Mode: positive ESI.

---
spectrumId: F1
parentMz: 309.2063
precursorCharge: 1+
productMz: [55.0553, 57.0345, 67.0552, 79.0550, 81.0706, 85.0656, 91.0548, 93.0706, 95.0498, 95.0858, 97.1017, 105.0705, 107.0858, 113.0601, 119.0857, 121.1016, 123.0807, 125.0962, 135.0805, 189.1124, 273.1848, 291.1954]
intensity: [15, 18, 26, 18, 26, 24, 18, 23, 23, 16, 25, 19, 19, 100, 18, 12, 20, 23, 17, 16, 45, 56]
annotation: ["C4H7+", null, "C5H7+", "C6H7+", "C6H9+", "C5H9O+", "C7H7+", "C7H9+", "C6H7O+", "C7H11+", "C7H13+", "C8H9+", "C8H11+", "C6H9O2+", "C9H11+", "C9H13+", "C8H11O+", "C8H13O+", "C9H11O+", "C9H17O4+", "C18H25O2+ loss of 2 H2O", "C18H27O3+ loss of H2O"]
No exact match. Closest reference: FA 18:2;O3 ([M+H-2H2O]+ 293.2111), shifted by +15.9949 (+O). 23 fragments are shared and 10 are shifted. Ion formula C18H29O4+. The scaffold is a hypothesis. RT 199 s.

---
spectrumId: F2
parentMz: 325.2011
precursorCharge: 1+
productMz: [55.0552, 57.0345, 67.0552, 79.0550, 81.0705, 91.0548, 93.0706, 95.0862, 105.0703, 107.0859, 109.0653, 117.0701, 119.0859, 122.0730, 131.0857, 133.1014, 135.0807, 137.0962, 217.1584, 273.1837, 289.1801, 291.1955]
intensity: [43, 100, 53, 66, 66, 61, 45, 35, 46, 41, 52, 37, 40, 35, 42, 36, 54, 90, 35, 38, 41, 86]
annotation: ["C4H7+", "C3H5O+", "C5H7+", "C6H7+", "C6H9+", "C7H7+", "C7H9+", "C7H11+", "C8H9+", "C8H11+", "C7H9O+", "C9H9+", "C9H11+", null, "C10H11+", "C10H13+", "C9H11O+", "C9H13O+", "C15H21O+", null, "C18H25O3+ loss of 2 H2O", null]
The ion is C18H29O5+. RT 199 s.

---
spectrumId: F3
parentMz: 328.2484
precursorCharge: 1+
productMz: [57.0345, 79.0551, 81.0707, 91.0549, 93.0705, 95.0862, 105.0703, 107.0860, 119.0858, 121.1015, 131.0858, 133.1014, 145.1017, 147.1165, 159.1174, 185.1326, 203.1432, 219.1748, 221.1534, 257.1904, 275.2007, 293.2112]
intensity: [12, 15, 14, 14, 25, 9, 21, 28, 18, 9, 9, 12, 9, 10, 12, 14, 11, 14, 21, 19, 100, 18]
annotation: ["C3H5O+", "C6H7+", "C6H9+", "C7H7+", "C7H9+", "C7H11+", "C8H9+", "C8H11+", "C9H11+", "C9H13+", "C10H11+", "C10H13+", "C11H13+", "C11H15+", "C12H15+", null, null, "C15H23O+", null, "C18H25O+ loss of H9NO3", "C18H27O2+ loss of 2 H2O + NH3", "C18H29O3+ loss of H2O + NH3"]
Ion C18H34NO4+, likely [M+NH4]+ of C18H30O4; structure open. RT 200 s.

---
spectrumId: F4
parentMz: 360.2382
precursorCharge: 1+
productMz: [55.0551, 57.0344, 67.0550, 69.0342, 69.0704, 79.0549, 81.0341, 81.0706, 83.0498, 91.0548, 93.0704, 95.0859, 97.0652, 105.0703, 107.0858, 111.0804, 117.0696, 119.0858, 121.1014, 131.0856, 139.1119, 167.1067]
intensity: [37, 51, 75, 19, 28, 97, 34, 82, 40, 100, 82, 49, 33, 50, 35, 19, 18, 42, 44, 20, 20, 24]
annotation: ["C4H7+", "C3H5O+", "C5H7+", "C4H5O+", "C5H9+", "C6H7+", "C5H5O+", "C6H9+", "C5H7O+", "C7H7+", "C7H9+", "C7H11+", "C6H9O+", "C8H9+", "C8H11+", "C7H11O+", "C9H9+", "C9H11+", "C9H13+", "C10H11+", "C9H15O+", "C10H15O2+"]
Ion C18H34NO6+, likely [M+NH4]+ of C18H30O6; structure open. RT 200 s.

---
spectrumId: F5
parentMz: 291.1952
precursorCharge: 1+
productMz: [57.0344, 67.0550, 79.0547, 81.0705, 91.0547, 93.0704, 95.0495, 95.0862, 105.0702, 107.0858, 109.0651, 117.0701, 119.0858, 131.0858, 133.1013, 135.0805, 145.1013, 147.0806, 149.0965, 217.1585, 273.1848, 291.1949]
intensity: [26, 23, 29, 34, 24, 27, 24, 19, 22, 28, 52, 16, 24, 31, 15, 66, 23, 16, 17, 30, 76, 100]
annotation: [null, "C5H7+", "C6H7+", "C6H9+", "C7H7+", "C7H9+", "C6H7O+", "C7H11+", "C8H9+", "C8H11+", "C7H9O+", "C9H9+", "C9H11+", "C10H11+", "C10H13+", "C9H11O+", "C11H13+", "C10H11O+", "C10H13O+", null, "C18H25O2+ loss of H2O", "C18H27O3+ precursor"]
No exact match. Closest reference: FA 18:2;O3 ([M+H-2H2O]+ 293.2111), shifted by -2.0157 (-H2). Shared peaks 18, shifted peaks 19. Ion formula C18H27O3+. The scaffold is a hypothesis. Possibly an in-source product of F1. RT 201 s.

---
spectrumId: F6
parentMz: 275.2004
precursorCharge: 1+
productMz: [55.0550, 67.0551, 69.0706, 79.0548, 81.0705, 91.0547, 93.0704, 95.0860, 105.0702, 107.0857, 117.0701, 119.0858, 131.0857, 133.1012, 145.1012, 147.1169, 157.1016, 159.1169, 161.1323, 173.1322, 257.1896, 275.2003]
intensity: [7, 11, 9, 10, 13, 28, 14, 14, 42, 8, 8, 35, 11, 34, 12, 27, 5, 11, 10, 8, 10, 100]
annotation: ["C4H7+", "C5H7+", "C5H9+", "C6H7+", "C6H9+", "C7H7+", "C7H9+", "C7H11+", "C8H9+", "C8H11+", "C9H9+", "C9H11+", "C10H11+", "C10H13+", "C11H13+", "C11H15+", "C12H13+", "C12H15+", "C12H17+", "C13H17+", "C18H25O+ loss of H2O", "C18H27O2+ precursor"]
The ion is C18H27O2+. Class: Fatty Acyls. RT 201 s.

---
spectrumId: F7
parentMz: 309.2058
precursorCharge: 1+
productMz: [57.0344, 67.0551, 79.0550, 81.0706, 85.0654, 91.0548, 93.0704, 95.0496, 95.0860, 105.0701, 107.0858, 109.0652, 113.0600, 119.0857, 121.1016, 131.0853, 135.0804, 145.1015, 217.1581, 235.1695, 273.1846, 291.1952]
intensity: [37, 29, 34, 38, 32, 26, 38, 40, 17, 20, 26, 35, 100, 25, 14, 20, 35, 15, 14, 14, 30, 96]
annotation: [null, "C5H7+", "C6H7+", "C6H9+", "C5H9O+", "C7H7+", "C7H9+", "C6H7O+", "C7H11+", "C8H9+", "C8H11+", "C7H9O+", "C6H9O2+", "C9H11+", "C9H13+", "C10H11+", "C9H11O+", "C11H13+", null, null, "C18H25O2+ loss of 2 H2O", "C18H27O3+ loss of H2O"]
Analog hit: FA 18:2;O3 | [M+H-2H2O]+ | delta +15.9949 | +O. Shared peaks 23, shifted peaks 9. That gives C18H29O4+. The link is tentative. RT 201 s.

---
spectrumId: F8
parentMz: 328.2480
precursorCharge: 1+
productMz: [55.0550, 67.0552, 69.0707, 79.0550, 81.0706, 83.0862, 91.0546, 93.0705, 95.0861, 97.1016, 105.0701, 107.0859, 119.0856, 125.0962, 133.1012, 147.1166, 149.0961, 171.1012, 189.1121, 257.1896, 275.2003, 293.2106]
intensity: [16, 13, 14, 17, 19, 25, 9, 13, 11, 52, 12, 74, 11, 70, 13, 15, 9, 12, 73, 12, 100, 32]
annotation: ["C4H7+", "C5H7+", "C5H9+", "C6H7+", "C6H9+", "C6H11+", "C7H7+", "C7H9+", "C7H11+", "C7H13+", "C8H9+", "C8H11+", "C9H11+", "C8H13O+", "C10H13+", "C11H15+", "C10H13O+", "C9H15O3+", "C9H17O4+", "C18H25O+ loss of H9NO3", "C18H27O2+ loss of 2 H2O + NH3", "C18H29O3+ loss of H2O + NH3"]
Ion C18H34NO4+, likely [M+NH4]+ of C18H30O4; structure open. RT 202 s.

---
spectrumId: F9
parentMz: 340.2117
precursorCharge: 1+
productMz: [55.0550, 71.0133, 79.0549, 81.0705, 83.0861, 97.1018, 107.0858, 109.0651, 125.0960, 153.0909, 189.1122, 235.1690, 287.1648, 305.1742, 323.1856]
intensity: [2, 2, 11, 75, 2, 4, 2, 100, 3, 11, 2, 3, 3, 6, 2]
annotation: [null, null, "C6H7+", "C6H9+", null, "C7H13+", null, "C7H9O+", null, "C9H13O2+", null, null, null, "C18H25O4+ loss of H2O + NH3", null]
The ion is C18H30NO5+. Another ion of the same compound would help confirm this. RT 203 s.

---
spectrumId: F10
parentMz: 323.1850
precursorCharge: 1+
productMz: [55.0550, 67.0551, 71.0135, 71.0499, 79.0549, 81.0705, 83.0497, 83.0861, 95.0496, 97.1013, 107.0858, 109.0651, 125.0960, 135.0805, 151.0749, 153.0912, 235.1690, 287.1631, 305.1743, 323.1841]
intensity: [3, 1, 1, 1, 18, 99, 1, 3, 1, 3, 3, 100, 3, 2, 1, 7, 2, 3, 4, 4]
annotation: [null, null, null, null, "C6H7+", "C6H9+", null, null, null, null, null, "C7H9O+", null, null, null, "C9H13O2+", null, null, "C18H25O4+ loss of H2O", "C18H27O5+ precursor"]
Ion C18H27O5+, likely [M+H]+ of C18H26O5; structure open. RT 203 s.

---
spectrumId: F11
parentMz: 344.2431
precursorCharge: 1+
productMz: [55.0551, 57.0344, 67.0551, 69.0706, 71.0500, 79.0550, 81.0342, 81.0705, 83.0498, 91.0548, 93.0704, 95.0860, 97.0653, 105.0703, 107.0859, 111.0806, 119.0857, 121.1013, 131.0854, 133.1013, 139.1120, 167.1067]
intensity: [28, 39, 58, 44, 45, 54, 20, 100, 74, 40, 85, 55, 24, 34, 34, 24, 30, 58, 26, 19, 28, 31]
annotation: ["C4H7+", "C3H5O+", "C5H7+", "C5H9+", "C4H7O+", "C6H7+", "C5H5O+", "C6H9+", "C5H7O+", "C7H7+", "C7H9+", "C7H11+", "C6H9O+", "C8H9+", "C8H11+", "C7H11O+", "C9H11+", "C9H13+", "C10H11+", "C10H13+", "C9H15O+", "C10H15O2+"]
Ion C18H34NO5+, likely [M+NH4]+ of C18H30O5; structure open. RT 203 s.

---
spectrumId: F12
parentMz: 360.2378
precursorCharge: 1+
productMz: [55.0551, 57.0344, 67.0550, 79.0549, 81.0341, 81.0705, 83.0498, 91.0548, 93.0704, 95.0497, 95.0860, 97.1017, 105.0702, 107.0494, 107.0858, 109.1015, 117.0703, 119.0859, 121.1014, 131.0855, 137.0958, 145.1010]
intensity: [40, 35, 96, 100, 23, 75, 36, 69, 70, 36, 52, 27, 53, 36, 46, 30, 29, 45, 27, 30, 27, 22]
annotation: ["C4H7+", "C3H5O+", "C5H7+", "C6H7+", "C5H5O+", "C6H9+", "C5H7O+", "C7H7+", "C7H9+", "C6H7O+", "C7H11+", "C7H13+", "C8H9+", "C7H7O+", "C8H11+", "C8H13+", "C9H9+", "C9H11+", "C9H13+", "C10H11+", "C9H13O+", "C11H13+"]
Ion C18H34NO6+, likely [M+NH4]+ of C18H30O6; structure open. RT 203 s.

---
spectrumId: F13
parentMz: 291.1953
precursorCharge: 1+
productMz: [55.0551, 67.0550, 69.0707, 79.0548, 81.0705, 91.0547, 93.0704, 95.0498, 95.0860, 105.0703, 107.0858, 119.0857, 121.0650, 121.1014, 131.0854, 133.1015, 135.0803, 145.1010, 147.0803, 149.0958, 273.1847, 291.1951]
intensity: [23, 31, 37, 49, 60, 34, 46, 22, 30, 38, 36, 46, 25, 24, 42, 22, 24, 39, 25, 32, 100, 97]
annotation: ["C4H7+", "C5H7+", "C5H9+", "C6H7+", "C6H9+", "C7H7+", "C7H9+", "C6H7O+", "C7H11+", "C8H9+", "C8H11+", "C9H11+", "C8H9O+", "C9H13+", "C10H11+", "C10H13+", "C9H11O+", "C11H13+", "C10H11O+", "C10H13O+", "C18H25O2+ loss of H2O", "C18H27O3+ precursor"]
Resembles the [M+H-2H2O]+ spectrum of FA 18:2;O3 (m/z 293.2111); the precursor differs by -H2. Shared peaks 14, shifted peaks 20. That gives C18H27O3+. The formula is firmer than the structure. May be an in-source fragment of F7. RT 204 s.

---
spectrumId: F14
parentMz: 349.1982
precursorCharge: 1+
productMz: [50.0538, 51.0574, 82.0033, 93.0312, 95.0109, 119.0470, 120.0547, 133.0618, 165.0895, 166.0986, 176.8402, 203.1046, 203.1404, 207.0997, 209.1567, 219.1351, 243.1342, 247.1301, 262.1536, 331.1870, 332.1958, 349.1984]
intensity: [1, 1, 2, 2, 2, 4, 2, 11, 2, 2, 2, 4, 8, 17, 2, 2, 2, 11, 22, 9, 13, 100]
annotation: [null, null, null, "C4H6NaO+", "C3H4NaO2+", "C6H8NaO+", null, "C7H10NaO+", "C8H14NaO2+", null, null, "C11H16NaO2+", "C12H20NaO+", "C10H16NaO3+", null, "C12H20NaO2+", null, "C13H20NaO3+", null, "C18H28NaO4+ loss of H2O", null, "C18H30NaO5+ precursor"]
Ion C18H30NaO5+, likely [M+Na]+ of C18H30O5; structure open. RT 204 s.

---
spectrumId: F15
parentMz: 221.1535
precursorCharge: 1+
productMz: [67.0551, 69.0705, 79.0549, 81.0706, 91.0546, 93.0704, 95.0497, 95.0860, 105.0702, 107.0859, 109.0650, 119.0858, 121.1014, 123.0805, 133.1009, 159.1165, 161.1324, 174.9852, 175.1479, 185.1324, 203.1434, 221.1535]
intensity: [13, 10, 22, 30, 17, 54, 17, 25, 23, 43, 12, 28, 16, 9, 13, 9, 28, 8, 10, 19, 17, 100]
annotation: ["C5H7+", "C5H9+", "C6H7+", "C6H9+", "C7H7+", "C7H9+", "C6H7O+", "C7H11+", "C8H9+", "C8H11+", "C7H9O+", "C9H11+", "C9H13+", "C8H11O+ loss of C6H10O", "C10H13+ loss of C4H8O2", "C12H15+ loss of C2H6O2", "C12H17+ loss of C2H4O2", null, "C13H19+ loss of CH2O2", "C14H17+ loss of 2 H2O", "C14H19O+ loss of H2O", "C14H21O2+ precursor"]
The ion is C14H21O2+. RT 205 s.

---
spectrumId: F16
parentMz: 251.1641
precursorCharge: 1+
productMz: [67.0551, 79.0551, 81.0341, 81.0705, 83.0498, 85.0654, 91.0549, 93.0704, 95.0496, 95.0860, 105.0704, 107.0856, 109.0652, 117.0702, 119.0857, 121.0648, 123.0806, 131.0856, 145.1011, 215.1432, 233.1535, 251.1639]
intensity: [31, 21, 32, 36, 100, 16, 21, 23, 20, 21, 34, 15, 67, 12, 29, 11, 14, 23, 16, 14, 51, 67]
annotation: ["C5H7+", "C6H7+", "C5H5O+", "C6H9+", "C5H7O+", "C5H9O+", "C7H7+", "C7H9+", "C6H7O+", "C7H11+", "C8H9+", "C8H11+", "C7H9O+", "C9H9+", "C9H11+", "C8H9O+", "C8H11O+", "C10H11+", "C11H13+", null, "C15H21O2+ loss of H2O", "C15H23O3+ precursor"]
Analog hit: FA 18:3;O2 | [M+H-H2O]+ | delta -42.0470 | -C3H6. 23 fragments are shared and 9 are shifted. That gives C15H23O3+. The scaffold is a hypothesis. RT 205 s.

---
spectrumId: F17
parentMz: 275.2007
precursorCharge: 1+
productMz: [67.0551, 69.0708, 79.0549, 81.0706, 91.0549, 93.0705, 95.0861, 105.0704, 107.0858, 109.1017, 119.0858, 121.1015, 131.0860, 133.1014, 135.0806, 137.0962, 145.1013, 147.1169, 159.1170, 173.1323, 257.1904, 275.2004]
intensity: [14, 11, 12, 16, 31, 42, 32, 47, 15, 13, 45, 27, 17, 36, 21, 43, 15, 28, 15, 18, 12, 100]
annotation: ["C5H7+", "C5H9+", "C6H7+", "C6H9+", "C7H7+", "C7H9+", "C7H11+", "C8H9+", "C8H11+", "C8H13+", "C9H11+", "C9H13+", "C10H11+", "C10H13+", "C9H11O+", "C9H13O+", "C11H13+", "C11H15+", "C12H15+", "C13H17+", "C18H25O+ loss of H2O", "C18H27O2+ precursor"]
The ion is C18H27O2+. Class: Fatty Acyls. RT 206 s.

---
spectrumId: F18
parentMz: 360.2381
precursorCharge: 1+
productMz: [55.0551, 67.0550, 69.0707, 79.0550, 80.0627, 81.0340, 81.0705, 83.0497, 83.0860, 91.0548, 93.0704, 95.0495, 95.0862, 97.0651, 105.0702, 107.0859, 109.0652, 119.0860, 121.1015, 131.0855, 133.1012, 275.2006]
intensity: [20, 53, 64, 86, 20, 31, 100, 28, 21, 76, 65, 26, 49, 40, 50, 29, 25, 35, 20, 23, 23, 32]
annotation: ["C4H7+", "C5H7+", "C5H9+", "C6H7+", null, "C5H5O+", "C6H9+", "C5H7O+", "C6H11+", "C7H7+", "C7H9+", "C6H7O+", "C7H11+", "C6H9O+", "C8H9+", "C8H11+", "C7H9O+", "C9H11+", "C9H13+", "C10H11+", "C10H13+", null]
Ion C18H34NO6+, likely [M+NH4]+ of C18H30O6; structure open. RT 206 s.

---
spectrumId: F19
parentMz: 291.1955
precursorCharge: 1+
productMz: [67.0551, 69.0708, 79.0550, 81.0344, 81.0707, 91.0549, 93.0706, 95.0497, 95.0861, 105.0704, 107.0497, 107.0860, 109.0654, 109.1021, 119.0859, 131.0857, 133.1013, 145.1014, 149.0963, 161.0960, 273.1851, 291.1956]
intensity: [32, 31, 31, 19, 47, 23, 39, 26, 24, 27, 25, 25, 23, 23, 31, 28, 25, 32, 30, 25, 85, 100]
annotation: ["C5H7+", "C5H9+", "C6H7+", "C5H5O+", "C6H9+", "C7H7+", "C7H9+", "C6H7O+", "C7H11+", "C8H9+", "C7H7O+", "C8H11+", "C7H9O+", "C8H13+", "C9H11+", "C10H11+", "C10H13+", "C11H13+", "C10H13O+", "C11H13O+", "C18H25O2+ loss of H2O", "C18H27O3+ precursor"]
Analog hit: FA 18:3;O2 | [M+H-H2O]+ | delta -2.0157 | -H2. 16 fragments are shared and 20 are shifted. Ion formula C18H27O3+. The scaffold is a hypothesis. RT 206 s.

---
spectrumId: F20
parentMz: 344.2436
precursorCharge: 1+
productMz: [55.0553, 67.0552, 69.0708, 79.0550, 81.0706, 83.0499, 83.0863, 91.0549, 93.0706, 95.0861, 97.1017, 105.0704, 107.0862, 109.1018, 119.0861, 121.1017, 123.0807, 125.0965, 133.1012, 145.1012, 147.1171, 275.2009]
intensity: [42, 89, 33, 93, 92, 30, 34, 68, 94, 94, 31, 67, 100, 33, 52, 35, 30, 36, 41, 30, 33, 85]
annotation: ["C4H7+", "C5H7+", "C5H9+", "C6H7+", "C6H9+", "C5H7O+", "C6H11+", "C7H7+", "C7H9+", "C7H11+", "C7H13+", "C8H9+", "C8H11+", "C8H13+", "C9H11+", "C9H13+", "C8H11O+", "C8H13O+", "C10H13+", "C11H13+", "C11H15+", null]
Ion C18H34NO5+, likely [M+NH4]+ of C18H30O5; structure open. RT 206 s.

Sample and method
Source: Alocasia macrorrhizos
Acquired on: Q Exactive
Preparation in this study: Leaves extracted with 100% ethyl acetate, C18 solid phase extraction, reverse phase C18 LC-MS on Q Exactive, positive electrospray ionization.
Study design: A toy ecometabolomics dataset of leaf extracts from many tropical plant species, each species sampled once or twice. It was built for a workshop on synthesising plant metabolomics with biodiversity and ecology. There is no treatment contrast.
Material: leaves
Method: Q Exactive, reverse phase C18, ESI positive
Extract: ethyl acetate (100%)
Study: sdiv ecometabolomics toydataset
